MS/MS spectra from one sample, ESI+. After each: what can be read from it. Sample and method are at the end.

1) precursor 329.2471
57.070[35] [C4H9+]
67.055[38] [C5H7+]
71.086[28] [C5H11+]
81.070[60] [C6H9+]
91.054[33] [C7H7+]
93.070[43] [C7H9+]
95.086[60] [C7H11+]
105.070[31] [C8H9+]
107.086[33] [C8H11+]
109.101[41] [C8H13+]
117.070[26] [C9H9+]
119.086[39] [C9H11+]
121.101[41] [C9H13+]
131.086[39] [C10H11+ (loss of C12H22O2)]
133.101[41] [C10H13+ (loss of C12H20O2)]
135.117[26] [C10H15+ (loss of C12H18O2)]
145.101[28] [C11H13+ (loss of C11H20O2)]
147.117[29] [C11H15+ (loss of C11H18O2)]
159.117[24] [C12H15+ (loss of C10H18O2)]
161.132[30] [C12H17+ (loss of C10H16O2)]
175.148[25] [C13H19+ (loss of C9H14O2)]
329.247[100] [C22H33O2+ precursor]
Annotation: The ion is C22H33O2+. Retention 5.7 min.

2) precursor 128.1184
58.066[2]
59.061[17] [C2H7N2+ (loss of C4H7N)]
60.045[7]
68.050[2]
70.065[53] [C4H8N+ (loss of C2H6N2)]
71.069[3]
72.081[3]
83.060[6] [C4H7N2+ (loss of C2H7N)]
84.045[2]
84.056[2]
84.081[2]
85.040[4]
85.076[38] [C4H9N2+ (loss of C2H5N)]
86.006[13]
86.060[3]
86.079[2]
87.092[3]
95.012[2]
111.092[100] [C6H11N2+ (loss of NH3)]
111.968[4]
112.095[8]
128.118[12] [C6H14N3+ precursor]
Annotation: The ion is C6H14N3+. Retention 5.7 min.
Ranked candidates for C6H13N3 [M+H]+: 2-(2-methyl-4,5-dihydroimidazol-1-yl)ethanamine, CC1=NCCN1CCN 0.10 | not listed 0.90

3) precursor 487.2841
67.055[57] [C5H7+]
79.054[39] [C6H7+]
81.070[68] [C6H9+]
91.054[50] [C7H7+]
93.070[58] [C7H9+]
95.086[61] [C7H11+]
98.984[91] [H4O4P+]
105.070[53] [C8H9+]
107.086[38] [C8H11+]
119.086[62] [C9H11+]
121.101[41] [C9H13+]
127.016[96] [C2H8O4P+]
129.055[41] [C6H9O3+]
131.086[37] [C10H11+]
133.101[54] [C10H13+]
155.010[60] [C3H8O5P+]
183.042[57] [C5H12O5P+]
201.053[33] [C5H14O6P+]
203.180[40] [C15H23+]
269.226[66] [C20H29+]
287.236[44] [C20H31O+]
361.274[100] [C23H37O3+ (loss of C2H7O4P)]
Annotation: C25H44O7P+; most likely C25H43O7P as [M+H]+. No structure assigned. Likely class: Glycerophospholipids. Retention 5.6 min.
Ranked candidates for C25H43O7P [M+H]+: CCCCCC=CCC=CCC=CCC=CCCCC(=O)OCC(O)COP(=O)(O)OCC (in silico) 0.17 | CCCCCC=CCC=CCC=CCC=CCCCC(=O)OC(CO)COP(=O)(O)OCC (in silico) 0.04 | not listed 0.79

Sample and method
Sample origin: Mus musculus
Mass spectrometer: Q-Exactive
Preparation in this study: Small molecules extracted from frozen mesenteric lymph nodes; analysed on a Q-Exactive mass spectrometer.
Time: 8 weeks
Material: mesenteric lymph node
Medium: high-fat diet
Genotype: LDLR knockout
Treatment: room air control
Latitude and longitude as deposited: 32.84 N, 117.26 W
Title: Mouse Mesenteric Lymph Node Metabolites
Keywords: Mouse, Lymph Node
Repository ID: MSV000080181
